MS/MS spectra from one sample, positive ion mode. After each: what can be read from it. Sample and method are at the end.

dict(id="F1", precursorMz=244.0961, precursorCharge="1+", productMz=np.array([244.0961, 199.1076, 169.1326, 149.0594, 131.0489, 107.0489, 103.0540, 96.0442, 79.0540]), y=np.array([10000, 94, 101, 586, 2561, 879, 933, 2742, 98]), label=["C14H14NO3+ precursor", "", "", "C9H9O2+ loss of C5H5NO", "C9H7O+", "C7H7O+", "C8H7+", "C5H6NO+", ""])
Result: Composition C14H14NO3+; not identified further. Class: Phenylpropanoic acids. Estimated probability 0.94. RT 9.1 min.
Structure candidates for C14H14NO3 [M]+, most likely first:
  2-(3-hydroxypyridin-1-ium-1-yl)-3-phenylpropanoate, O=C(O)C(Cc1ccccc1)[n+]1cccc(O)c1, p=0.30
  not listed, p=0.70

dict(id="F2", precursorMz=214.0858, precursorCharge="1+", productMz=np.array([214.0860, 196.0753, 172.0753, 170.0960, 169.0882, 168.1005, 168.0805, 154.0648]), y=np.array([5342, 1249, 811, 803, 616, 335, 10000, 4226]), label=["C13H12NO2+ precursor", "C13H10NO+ loss of H2O", "C11H10NO+ loss of C2H2O", "C12H12N+ loss of CO2", "", "", "C12H10N+ loss of CH2O2", "C11H8N+ loss of C2H4O2"])
Result: Likely formula C13H11NO2 ([M+H]+, ion C13H12NO2+). Estimated probability 0.72. RT 9.1 min.

dict(id="F3", precursorMz=223.1436, precursorCharge="1+", productMz=np.array([223.1438, 205.1213, 205.1009, 205.0852, 205.0493, 182.0813, 177.1390, 177.1035, 177.0905, 177.0737, 177.0546, 163.0750, 161.0596, 149.0596, 137.0596, 109.0758, 89.0593, 80.0493]), y=np.array([10000, 156, 132, 284, 347, 378, 168, 139, 350, 327, 131, 869, 298, 107, 311, 109, 168, 102]), label=["C12H19N2O2+ precursor", "", "", "", "", "", "C11H17N2+ loss of CH2O2", "", "C11H13O2+ loss of CH6N2", "", "", "C10H11O2+ loss of C2H8N2", "", "C9H9O2+ loss of C3H10N2", "C8H9O2+ loss of C4H10N2", "C6H9N2+", "", "C5H6N+"])
Result: Composition C12H19N2O2+; not identified further. Class: Carboxylic acids and derivatives. Estimated probability 0.94. RT 9.4 min.

dict(id="F4", precursorMz=248.0910, precursorCharge="1+", productMz=np.array([248.0889, 225.0426, 202.0860, 174.0909, 107.0490]), y=np.array([1459, 522, 10000, 311, 606]), label=["C13H14NO4+ precursor", "", "C12H12NO2+ loss of CH2O2", "", "C7H7O+"])
Result: Ion formula probably C13H14NO4+. Estimated probability 0.78. RT 9.2 min.

dict(id="F5", precursorMz=256.1649, precursorCharge="1+", productMz=np.array([256.1652, 238.1544, 238.0528, 210.1592, 210.0585]), y=np.array([4490, 10000, 337, 351, 786]), label=["C12H22N3O3+ precursor", "C12H20N3O2+ loss of H2O", "", "", ""])
Result: Likely formula C12H21N3O3 ([M+H]+, ion C12H22N3O3+). Class: Carboxylic acids and derivatives. Estimated probability 0.96. RT 9.3 min.

dict(id="F6", precursorMz=193.1695, precursorCharge="1+", productMz=np.array([193.1699, 183.0765, 175.1119, 175.0753, 165.0913, 165.0548, 163.0752, 151.0751, 151.0386, 147.1167, 147.0435, 137.1072, 134.0962, 133.1009, 131.0860, 123.0912, 105.0762, 105.0696]), y=np.array([10000, 1061, 695, 1267, 373, 389, 439, 282, 294, 698, 345, 315, 1096, 3557, 288, 1812, 221, 427]), label=["C12H21N2+ precursor", "", "", "", "", "", "", "", "", "C11H15+ loss of CH6N2", "", "C8H13N2+ loss of C4H8", "C9H12N+ loss of C3H9N", "C10H13+ loss of C2H8N2", "", "C7H11N2+ loss of C5H10", "", "C8H9+ loss of C4H12N2"])
Result: Composition C12H21N2+; not identified further. Estimated probability 0.97. RT 9.2 min.

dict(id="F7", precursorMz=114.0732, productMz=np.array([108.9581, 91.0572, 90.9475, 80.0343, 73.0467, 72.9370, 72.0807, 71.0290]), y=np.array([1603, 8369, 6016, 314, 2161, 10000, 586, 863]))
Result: Not annotated. RT 9.1 min.

dict(id="F8", precursorMz=159.0437, precursorCharge="1+", productMz=np.array([159.0439, 146.9610, 131.1177, 131.0490, 128.9506, 128.0162, 126.0785, 125.0708, 103.0541, 55.9347]), y=np.array([8062, 312, 705, 10000, 379, 390, 609, 1190, 3293, 404]), label=["C10H7O2+ precursor", "", "", "C9H7O+ loss of CO", "", "", "", "", "C8H7+ loss of C2O2", ""])
Result: Composition C10H7O2+; not identified further. Estimated probability 1.00. RT 9.6 min.
Structure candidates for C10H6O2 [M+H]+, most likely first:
  1,2-Naphthoquinone, O=C1C=Cc2ccccc2C1=O, p=0.21
  1,4-Naphthoquinone, O=C1C=CC(=O)c2ccccc21, p=0.07
  3-methylideneindene-1,2-dione, C=C1C(=O)C(=O)c2ccccc21, p=0.05
  not listed, p=0.67

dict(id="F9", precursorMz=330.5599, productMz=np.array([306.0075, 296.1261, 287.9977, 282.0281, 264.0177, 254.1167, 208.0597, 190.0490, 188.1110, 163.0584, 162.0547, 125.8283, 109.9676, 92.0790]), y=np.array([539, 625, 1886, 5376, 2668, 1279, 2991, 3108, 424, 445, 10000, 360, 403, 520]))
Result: Unknown. RT 8.9 min.

dict(id="F10", precursorMz=96.0442, precursorCharge="1+", productMz=np.array([96.0442, 68.0495, 55.0545]), y=np.array([7334, 10000, 1135]), label=["C5H6NO+ precursor", "C4H6N+ loss of CO", ""])
Result: Likely formula C5H5NO ([M+H]+, ion C5H6NO+). Estimated probability 0.99. RT 8.9 min.
Structure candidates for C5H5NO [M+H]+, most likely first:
  1H-Pyrrole-2-carbaldehyde, O=Cc1ccc[nH]1, p=0.33
  not listed, p=0.67

dict(id="F11", precursorMz=256.1328, precursorCharge="1+", productMz=np.array([256.1331, 238.1079, 220.0967, 210.1122, 192.1013, 156.0804, 101.0598, 86.0963, 55.0546, 52.0263]), y=np.array([10000, 373, 213, 190, 255, 2411, 905, 137, 274, 107]), label=["C16H18NO2+ precursor", "", "", "", "C11H14NO2+ loss of C5H4", "C11H10N+", "C5H9O2+", "C5H12N+", "C4H7+", ""])
Result: Likely formula C16H18NO2 ([M]+, ion C16H18NO2+). Class: Pyridines and derivatives. Estimated probability 0.91. RT 9.4 min.
Structure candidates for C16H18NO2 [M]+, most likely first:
  O=C(O)CCCC[n+]1ccc(-c2ccccc2)cc1 (in silico), p=0.17
  not listed, p=0.83

dict(id="F12", precursorMz=293.0285, precursorCharge="1+", productMz=np.array([293.0283, 275.0181, 265.0334, 247.0231, 219.0282]), y=np.array([3423, 359, 330, 10000, 1492]), label=["C13H9O8+ precursor", "", "", "C12H7O6+ loss of CH2O2", "C11H7O5+ loss of C2H2O3"])
Result: Likely formula C13H8O8 ([M+H]+, ion C13H9O8+). Estimated probability 0.87. RT 9.0 min.
Structure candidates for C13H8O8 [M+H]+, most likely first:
  Brevifolincarboxylic acid, O=C1CC(C(=O)O)c2c1oc(=O)c1cc(O)c(O)c(O)c21, p=0.13
  O=C(O)Cc1c2c3c(cc(O)c(O)c3oc1=O)C(=O)OC2, p=0.04
  O=C1CC(C(=O)O)c2oc3c(O)c(O)c(O)cc3c(=O)c21, p=0.04
  not listed, p=0.79

dict(id="F13", precursorMz=169.0492, precursorCharge="1+", productMz=np.array([169.0492, 154.0253, 151.0732, 141.0545, 126.0308, 123.1167, 123.0799, 111.0439, 109.1010, 109.0648, 109.0282, 83.9320, 81.0699, 81.0334, 77.9984]), y=np.array([9351, 410, 350, 10000, 1409, 2676, 553, 783, 566, 649, 3210, 335, 500, 787, 331]), label=["C8H9O4+ precursor", "", "", "C7H9O3+ loss of CO", "C6H6O3+•", "", "", "C6H7O2+ loss of C2H2O2", "", "", "C6H5O2+ loss of C2H4O2", "", "C6H9+ loss of C2O4", "C5H5O+ loss of C3H4O3", ""])
Result: Likely formula C8H8O4 ([M+H]+, ion C8H9O4+). Estimated probability 0.81. RT 9.6 min.
Structure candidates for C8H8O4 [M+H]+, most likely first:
  2,6-Dimethoxyquinone, COC1=CC(=O)C=C(OC)C1=O, p=0.30
  2,5-Dimethoxy-1,4-benzoquinone, COC1=CC(=O)C(OC)=CC1=O, p=0.17
  4,5-dimethoxycyclohexa-3,5-diene-1,2-dione, COC1=CC(=O)C(=O)C=C1OC, p=0.09
  3,5-dimethoxycyclohexa-3,5-diene-1,2-dione, COC1=CC(=O)C(=O)C(OC)=C1, p=0.05
  not listed, p=0.39

dict(id="F14", precursorMz=148.0385, precursorCharge="1+", productMz=np.array([148.0389, 146.0353, 145.0367, 138.0543, 136.0317, 134.0300, 120.0441, 120.0234, 114.9691, 110.0596, 108.8543, 102.0548, 97.0075, 92.0492, 89.9868, 65.0386]), y=np.array([10000, 384, 725, 837, 318, 359, 593, 425, 275, 1420, 290, 343, 626, 6104, 264, 597]), label=["", "", "", "", "", "", "C7H6NO+ loss of CO", "", "", "", "", "", "", "C6H6N+ loss of C2O2", "", "C5H5+ loss of C3HNO2"])
Result: Composition C8H6NO2+; not identified further. Estimated probability 1.00. RT 8.9 min.

dict(id="F15", precursorMz=167.0812, precursorCharge="1+", productMz=np.array([167.0816, 149.0960, 149.0231, 139.0865, 139.0760, 139.0388, 125.0597, 123.0915, 121.1009, 121.0840, 121.0759, 121.0653, 107.0855, 102.9699, 95.0491, 93.0699, 93.0332, 84.9596]), y=np.array([4695, 826, 883, 2106, 549, 767, 618, 10000, 968, 549, 4299, 624, 1084, 544, 557, 537, 515, 3047]), label=["C8H11N2O2+ precursor", "", "", "C7H11N2O+ loss of CO", "", "", "C7H9O2+ loss of CH2N2", "C7H11N2+ loss of CO2", "", "", "C7H9N2+ loss of CH2O2", "", "", "", "C6H7O+ loss of C2H4N2O", "C7H9+ loss of CH2N2O2", "C6H5O+ loss of C2H6N2O", ""])
Result: Likely formula C8H10N2O2 ([M+H]+, ion C8H11N2O2+). Estimated probability 0.95. RT 9.3 min.

dict(id="F16", precursorMz=277.1571, precursorCharge="1+", productMz=np.array([277.1563, 259.1064, 231.1126, 120.0806, 118.0683, 84.0442, 70.0651]), y=np.array([3423, 1013, 1750, 1805, 10000, 313, 2028]), label=["C12H25N2O3S+ precursor", "", "", "C8H10N+", "C5H12NS+", "", "C4H8N+"])
Result: Likely formula C12H24N2O3S ([M+H]+, ion C12H25N2O3S+). Class: Carboxylic acids and derivatives. Estimated probability 0.94. RT 9.1 min.
Structure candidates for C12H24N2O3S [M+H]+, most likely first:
  CCC(C)C(NC(=O)C(CCSC)NC)C(=O)O (in silico), p=0.15
  CNC(CCSC)C(=O)NC(CC(C)C)C(=O)O (in silico), p=0.04
  not listed, p=0.81

dict(id="F17", precursorMz=193.0493, precursorCharge="1+", productMz=np.array([193.0486, 175.1113, 175.0741, 165.0907, 165.0543, 157.1759, 149.0591, 147.1166, 147.0802, 147.0440, 137.1068, 137.0595, 137.0230, 133.1009, 123.0913, 111.0669, 107.0846, 91.0543]), y=np.array([10000, 853, 371, 364, 4307, 323, 365, 880, 543, 837, 363, 428, 2212, 1467, 555, 335, 339, 426]), label=["C10H9O4+ precursor", "", "", "", "C9H9O3+ loss of CO", "", "C9H9O2+ loss of CO2", "", "", "C9H7O2+ loss of CH2O2", "", "C8H9O2+ loss of C2O2", "C7H5O3+ loss of C3H4O", "", "", "", "", "C7H7+"])
Result: Composition C10H9O4+; not identified further. Estimated probability 0.97. RT 9.0 min.

dict(id="F18", precursorMz=273.1224, precursorCharge="1+", productMz=np.array([273.1233, 255.1123, 209.1070]), y=np.array([2925, 10000, 1299]), label=["C15H17N2O3+ precursor", "C15H15N2O2+ loss of H2O", "C14H13N2+ loss of CH2O2 + H2O"])
Result: Likely formula C15H16N2O3 ([M+H]+, ion C15H17N2O3+). Estimated probability 0.92. RT 9.3 min.
Structure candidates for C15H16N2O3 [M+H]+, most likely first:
  2-morpholin-4-yl-5-pyrrol-1-ylbenzoic acid, O=C(O)c1cc(-n2cccc2)ccc1N1CCOCC1, p=0.48
  not listed, p=0.52

dict(id="F19", precursorMz=306.1801, precursorCharge="1+", productMz=np.array([306.1806, 289.1541, 288.1701, 288.1232, 288.0905, 261.1598, 261.1245, 260.1283, 246.1114, 181.0977, 169.0968, 167.0811, 164.0702, 149.0706, 138.0912, 124.0757, 123.0436, 70.0650]), y=np.array([10000, 2219, 132, 369, 121, 181, 100, 202, 167, 332, 268, 1196, 151, 357, 571, 687, 112, 108]), label=["C16H24N3O3+ precursor", "C16H21N2O3+ loss of NH3", "C16H22N3O2+ loss of H2O", "", "", "C15H21N2O2+ loss of CH3NO", "", "C15H18NO3+ loss of CH6N2", "C14H16NO3+ loss of C2H8N2", "C9H13N2O2+", "C8H13N2O2+", "C8H11N2O2+", "C9H10NO2+", "C8H9N2O+", "C8H12NO+", "C7H10NO+", "C7H7O2+", "C4H8N+"])
Result: Composition C16H24N3O3+; not identified further. Estimated probability 0.98. RT 9.5 min.

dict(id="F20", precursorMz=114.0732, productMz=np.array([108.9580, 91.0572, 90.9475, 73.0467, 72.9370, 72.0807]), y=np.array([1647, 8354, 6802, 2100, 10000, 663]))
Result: Not annotated. RT 9.2 min.

dict(id="F21", precursorMz=276.1250, precursorCharge="1+", productMz=np.array([276.1237, 259.0989, 258.1689, 241.0876, 199.0965, 181.0858, 163.0752, 153.0910, 135.0802, 134.0805, 121.0645, 119.9875, 117.0694, 93.0696, 68.0288]), y=np.array([4880, 9556, 746, 738, 7520, 10000, 7271, 2612, 4187, 556, 1355, 506, 591, 987, 433]), label=["C12H22NO4S+ precursor", "C12H19O4S+ loss of NH3", "", "", "C10H15O4+ loss of C2H7NS", "C10H13O3+ loss of C2H9NOS", "C10H11O2+", "C9H13O2+", "C9H11O+", "", "C8H9O+", "", "C9H9+", "C7H9+", ""])
Result: Likely formula C12H18O4S ([M+NH4]+, ion C12H22NO4S+). Estimated probability 0.91. RT 9.1 min.

dict(id="F22", precursorMz=142.1223, precursorCharge="1+", productMz=np.array([142.1224, 131.9739, 125.0959, 118.9674, 116.9660, 113.9634, 107.0853, 100.1119, 100.0755, 97.1010, 90.9475, 86.0599, 83.0854, 72.9370, 69.0335, 57.0701, 56.9424, 55.0545]), y=np.array([10000, 2260, 6714, 2935, 737, 5020, 1107, 1561, 801, 9619, 1685, 1866, 7334, 2258, 771, 1681, 1157, 4651]), label=["C8H16NO+ precursor", "", "C8H13O+ loss of NH3", "", "", "", "C8H11+ loss of H2O + NH3", "C6H14N+ loss of C2H2O", "C5H10NO+ loss of C3H6", "C7H13+ loss of CH3NO", "", "C4H8NO+ loss of C4H8", "C6H11+ loss of C2H5NO", "", "C4H5O+ loss of C4H11N", "C4H9+ loss of C4H7NO", "", "C4H7+ loss of C4H9NO"])
Result: Composition C8H16NO+; not identified further. Estimated probability 0.99. RT 9.7 min.

dict(id="F23", precursorMz=265.1545, precursorCharge="1+", productMz=np.array([248.1280, 247.1437, 230.1174, 209.1275, 192.1015, 191.1181, 177.0897, 174.0910, 164.1060, 152.0314, 149.0822, 144.0475, 137.0230, 131.0489, 130.0498, 124.0755, 122.0710, 120.0811]), y=np.array([3245, 6240, 1371, 4191, 10000, 4019, 830, 3446, 1020, 1538, 839, 1053, 778, 1777, 1533, 4178, 2878, 1045]), label=["C14H18NO3+ loss of NH3", "C14H19N2O2+ loss of H2O", "C14H16NO2+ loss of H2O + NH3", "C11H17N2O2+ loss of C3H4O", "C11H14NO2+ loss of C3H7NO", "C11H15N2O+ loss of C3H6O2", "", "C11H12NO+ loss of C3H9NO2", "C10H14NO+", "", "", "", "C7H5O3+", "C9H7O+", "C5H8NO3+", "C7H10NO+", "", "C8H10N+"])
Result: Likely formula C14H20N2O3 ([M+H]+, ion C14H21N2O3+). Estimated probability 0.70. RT 9.2 min.
Structure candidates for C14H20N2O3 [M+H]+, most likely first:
  2-[(3-amino-3-phenylpropanoyl)amino]-3-methylbutanoic acid, CC(C)C(NC(=O)CC(N)c1ccccc1)C(=O)O, p=0.07
  5-amino-5-oxo-2-(3-phenylpropylamino)pentanoic acid, NC(=O)CCC(NCCCc1ccccc1)C(=O)O, p=0.05
  not listed, p=0.88

dict(id="F24", precursorMz=283.1437, precursorCharge="1+", productMz=np.array([283.1439, 265.1537, 188.0702, 170.0418, 146.0599, 96.0442]), y=np.array([10000, 270, 8555, 517, 1838, 762]), label=["C17H19N2O2+ precursor", "", "C11H10NO2+ loss of C6H9N", "", "C9H8NO+", "C5H6NO+"])
Result: Composition C17H19N2O2+; not identified further. Estimated probability 0.98. RT 9.2 min.
Structure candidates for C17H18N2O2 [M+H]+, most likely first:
  2-(2,5-dimethylpyrrol-1-yl)-3-(1H-indol-3-yl)propanoic acid, Cc1ccc(C)n1C(Cc1c[nH]c2ccccc12)C(=O)O, p=0.36
  not listed, p=0.64

dict(id="F25", precursorMz=184.1116, precursorCharge="1+", productMz=np.array([184.1117, 166.0860, 156.1022, 138.0913, 124.0755, 105.0697]), y=np.array([10000, 3718, 732, 926, 674, 9507]), label=["C13H14N+ precursor", "", "", "", "", "C8H9+ loss of C5H5N"])
Result: Likely formula C13H14N ([M]+, ion C13H14N+). Estimated probability 0.96. RT 9.0 min.
Structure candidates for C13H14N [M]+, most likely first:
  1-[(3-methylphenyl)methyl]pyridin-1-ium, Cc1cccc(C[n+]2ccccc2)c1, p=0.18
  1-(2-phenylethyl)pyridin-1-ium, c1ccc(CC[n+]2ccccc2)cc1, p=0.14
  1-[(2-methylphenyl)methyl]pyridin-1-ium, Cc1ccccc1C[n+]1ccccc1, p=0.08
  not listed, p=0.60

dict(id="F26", precursorMz=322.1750, precursorCharge="1+", productMz=np.array([304.1175, 277.1186, 218.8364, 207.0770, 166.0860, 162.0551, 157.0972, 129.1020, 122.8874, 120.0805, 97.1214, 72.0808, 60.9163]), y=np.array([990, 533, 439, 539, 5034, 599, 2236, 10000, 388, 2374, 432, 1606, 358]), label=["", "C14H17N2O4+ loss of C2H7N", "", "C10H11N2O3+", "C9H12NO2+", "C9H8NO2+", "C7H13N2O2+", "C6H13N2O+", "", "C8H10N+", "", "C4H10N+", ""])
Result: Likely formula C16H23N3O4 ([M+H]+, ion C16H24N3O4+). Estimated probability 0.97. RT 9.4 min.

dict(id="F27", precursorMz=388.2533, precursorCharge="1+", productMz=np.array([371.2265, 370.1750, 370.1330, 352.1642, 327.2003, 283.1743, 250.1192, 239.1481, 221.1387, 220.1085, 180.0765, 177.1118, 133.0858, 116.0706, 112.0867, 89.0595, 87.0440, 70.0651]), y=np.array([3654, 5256, 530, 1273, 333, 429, 434, 306, 406, 437, 512, 2989, 7970, 337, 2930, 10000, 436, 6143]), label=["C16H35O9+ loss of NH3", "", "", "", "", "C12H27O7+", "", "", "", "", "", "C8H17O4+", "C6H13O3+", "", "", "C4H9O2+", "C4H7O2+", ""])
Result: Composition C16H38NO9+; not identified further. Class: Organooxygen compounds. Estimated probability 0.99. RT 9.1 min.

dict(id="F28", precursorMz=286.1433, precursorCharge="1+", productMz=np.array([286.1433, 261.1075, 253.2691, 245.1856, 186.0911, 132.0805, 101.0597, 86.0963, 56.9613, 55.0545]), y=np.array([10000, 177, 129, 287, 1388, 149, 341, 891, 89, 242]), label=["C17H20NO3+ precursor", "", "", "", "C12H12NO+", "C9H10N+", "C5H9O2+", "C5H12N+", "", "C4H7+"])
Result: Composition C17H20NO3+; not identified further. Estimated probability 1.00. RT 9.0 min.

dict(id="F29", precursorMz=343.1644, precursorCharge="1+", productMz=np.array([343.1653, 325.1159, 297.1596, 283.0960, 230.1585, 202.1234, 192.0658, 190.0470, 184.1527, 166.0860, 146.0597, 143.0853, 127.0946, 126.0910, 120.0806, 96.0443, 83.0490, 70.0651]), y=np.array([10000, 325, 139, 191, 179, 141, 404, 152, 255, 905, 901, 157, 252, 264, 740, 3062, 206, 301]), label=["C19H23N2O4+ precursor", "", "C18H21N2O2+ loss of CH2O2", "C17H15O4+ loss of C2H8N2", "", "", "C10H10NO3+", "", "", "C9H12NO2+", "C9H8NO+", "C11H11+", "", "C7H12NO+", "C8H10N+", "C5H6NO+", "C5H7O+", "C4H8N+"])
Result: Likely formula C19H22N2O4 ([M+H]+, ion C19H23N2O4+). Class: Carboxylic acids and derivatives. Estimated probability 0.82. RT 9.7 min.

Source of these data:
Organism or sample type: Homo sapiens
Preparation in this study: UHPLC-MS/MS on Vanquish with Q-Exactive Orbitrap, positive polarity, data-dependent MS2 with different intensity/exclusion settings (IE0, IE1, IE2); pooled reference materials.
Sample metadata: extract: lyophilized; treatment: omnivore diet; material: stool; method: LC-MS/MS positive, data-dependent MS2 setting IE2
Project: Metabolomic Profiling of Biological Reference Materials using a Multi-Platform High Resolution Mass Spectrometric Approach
